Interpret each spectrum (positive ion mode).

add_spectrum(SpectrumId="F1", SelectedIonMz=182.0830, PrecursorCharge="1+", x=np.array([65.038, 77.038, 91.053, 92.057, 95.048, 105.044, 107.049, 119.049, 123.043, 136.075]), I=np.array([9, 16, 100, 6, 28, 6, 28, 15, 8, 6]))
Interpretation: The ion is C9H12NO3+. Likely class: Carboxylic acids and derivatives. Confidence 1.00. It comes off at 0.3 min.
Peak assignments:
- m/z 65.038 C5H5+
- m/z 77.038 C6H5+
- m/z 91.053 C7H7+ (loss of C2H5NO3)
- m/z 95.048 C6H7O+ (loss of C3H5NO2)
- m/z 107.049 C7H7O+ (loss of C2H5NO2)
- m/z 119.049 C8H7O+ (loss of CH5NO2)
- m/z 123.043 C7H7O2+ (loss of C2H5NO)
- m/z 136.075 C8H10NO+ (loss of CH2O2)

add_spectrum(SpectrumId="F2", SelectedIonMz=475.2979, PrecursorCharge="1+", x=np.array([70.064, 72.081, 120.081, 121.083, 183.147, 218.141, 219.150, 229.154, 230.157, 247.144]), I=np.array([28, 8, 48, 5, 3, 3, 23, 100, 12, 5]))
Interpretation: The ion is C25H39N4O5+. Confidence 1.00. It comes off at 3.7 min.
Peak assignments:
- m/z 70.064 C4H8N+
- m/z 72.081 C4H10N+
- m/z 120.081 C8H10N+
- m/z 219.150 C13H19N2O+
- m/z 229.154 C11H21N2O3+

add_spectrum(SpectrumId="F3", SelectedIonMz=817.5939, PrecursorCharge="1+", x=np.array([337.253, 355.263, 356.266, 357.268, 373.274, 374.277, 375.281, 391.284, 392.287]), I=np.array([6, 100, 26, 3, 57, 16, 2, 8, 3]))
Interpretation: The ion is C48H81O10+. Confidence 1.00. It comes off at 4.6 min.
Structure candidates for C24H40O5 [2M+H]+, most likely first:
- cholic acid, CC(CCC(=O)O)C1CCC2C3C(O)CC4CC(O)CCC4(C)C3CC(O)C12C (0.30)
- other (0.70)
Peak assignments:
- m/z 355.263 C24H35O2+
- m/z 373.274 C24H37O3+
- m/z 391.284 C24H39O4+

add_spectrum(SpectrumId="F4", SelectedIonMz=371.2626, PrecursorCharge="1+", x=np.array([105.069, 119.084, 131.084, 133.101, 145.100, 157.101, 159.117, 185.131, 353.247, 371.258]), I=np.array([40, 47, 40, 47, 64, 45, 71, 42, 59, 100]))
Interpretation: The ion is C24H35O3+. Likely class: Steroids and steroid derivatives. Confidence 0.99. It comes off at 5.2 min.
Peak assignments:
- m/z 105.069 C8H9+
- m/z 119.084 C9H11+
- m/z 131.084 C10H11+
- m/z 133.101 C10H13+
- m/z 145.100 C11H13+
- m/z 157.101 C12H13+
- m/z 159.117 C12H15+
- m/z 185.131 C14H17+
- m/z 353.247 C24H33O2+ (loss of H2O)
- m/z 371.258 precursor

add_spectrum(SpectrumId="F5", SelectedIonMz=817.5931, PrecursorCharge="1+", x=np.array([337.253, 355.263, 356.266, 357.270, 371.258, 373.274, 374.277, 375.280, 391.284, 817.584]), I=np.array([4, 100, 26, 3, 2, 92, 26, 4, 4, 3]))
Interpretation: The ion is C48H81O10+. Confidence 1.00. It comes off at 5.2 min.
Structure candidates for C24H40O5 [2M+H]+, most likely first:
- cholic acid, CC(CCC(=O)O)C1CCC2C3C(O)CC4CC(O)CCC4(C)C3CC(O)C12C (0.30)
- other (0.70)
Peak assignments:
- m/z 355.263 C24H35O2+
- m/z 373.274 C24H37O3+
- m/z 817.584 precursor

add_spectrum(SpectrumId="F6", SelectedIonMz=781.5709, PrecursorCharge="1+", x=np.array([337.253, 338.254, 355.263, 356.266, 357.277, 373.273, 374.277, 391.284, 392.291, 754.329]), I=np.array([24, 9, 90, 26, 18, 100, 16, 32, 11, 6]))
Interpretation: The ion is C48H77O8+. Likely class: Steroids and steroid derivatives. Confidence 1.00. It comes off at 5.6 min.
Structure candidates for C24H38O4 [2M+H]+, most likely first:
- 3a,7k-chenodeoxy-cholic-acid, CC(CCC(=O)O)C1CCC2C3C(=O)CC4CC(O)CCC4(C)C3CCC12C (0.30)
- 3beta-Hydroxy-11-oxo-5beta-cholan-24-oic Acid, CC(CCC(=O)O)C1CCC2C3CCC4CC(O)CCC4(C)C3C(=O)CC12C (0.16)
- CC(CCC(=O)O)C1CCC2C3CC(=O)C4CC(O)CCC4(C)C3CCC12C (0.12)
- 12alpha-hydroxy-3-oxo-5beta-cholan-24-oate, CC(CCC(=O)O)C1CCC2C3CCC4CC(=O)CCC4(C)C3CC(O)C12C (0.05)
- other (0.37)
Peak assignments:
- m/z 355.263 C24H35O2+
- m/z 357.277 C24H37O2+
- m/z 373.273 C24H37O3+
- m/z 391.284 C24H39O4+

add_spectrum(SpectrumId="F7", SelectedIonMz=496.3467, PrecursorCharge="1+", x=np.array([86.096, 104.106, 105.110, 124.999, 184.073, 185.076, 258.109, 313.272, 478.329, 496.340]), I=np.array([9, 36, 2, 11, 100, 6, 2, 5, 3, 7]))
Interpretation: The ion is C24H51NO7P+. Likely class: Glycerophospholipids. Confidence 0.99. It comes off at 6.5 min.
Peak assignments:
- m/z 86.096 C5H12N+
- m/z 104.106 C5H14NO+
- m/z 124.999 C2H6O4P+
- m/z 313.272 C19H37O3+
- m/z 496.340 precursor

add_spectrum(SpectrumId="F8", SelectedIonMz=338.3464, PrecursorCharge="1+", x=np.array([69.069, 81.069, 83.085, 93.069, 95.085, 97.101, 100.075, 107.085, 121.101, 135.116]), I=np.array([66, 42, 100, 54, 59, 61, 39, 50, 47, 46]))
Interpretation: C22H44NO+; most likely C22H43NO as [M+H]+. No structure assigned. Confidence 0.92. It comes off at 9.2 min.
Peak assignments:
- m/z 69.069 C5H9+
- m/z 81.069 C6H9+
- m/z 83.085 C6H11+
- m/z 93.069 C7H9+
- m/z 95.085 C7H11+
- m/z 97.101 C7H13+
- m/z 100.075 C5H10NO+
- m/z 107.085 C8H11+
- m/z 121.101 C9H13+
- m/z 135.116 C10H15+

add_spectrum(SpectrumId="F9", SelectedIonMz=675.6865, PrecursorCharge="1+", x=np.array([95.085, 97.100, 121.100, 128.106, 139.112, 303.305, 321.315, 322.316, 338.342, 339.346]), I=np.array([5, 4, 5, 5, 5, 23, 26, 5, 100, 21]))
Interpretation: The ion is C44H87N2O2+. Confidence 0.97. It comes off at 9.2 min.
Peak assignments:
- m/z 95.085 C7H11+
- m/z 121.100 C9H13+
- m/z 128.106 C7H14NO+
- m/z 139.112 C9H15O+
- m/z 303.305 C22H39+
- m/z 321.315 C22H41O+
- m/z 338.342 C22H44NO+

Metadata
Sample origin: Homo sapiens
MS platform: maXis
Preparation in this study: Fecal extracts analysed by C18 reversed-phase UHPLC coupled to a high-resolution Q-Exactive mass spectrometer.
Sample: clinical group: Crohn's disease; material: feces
Project: IBD Severity Part 2 Human Samples
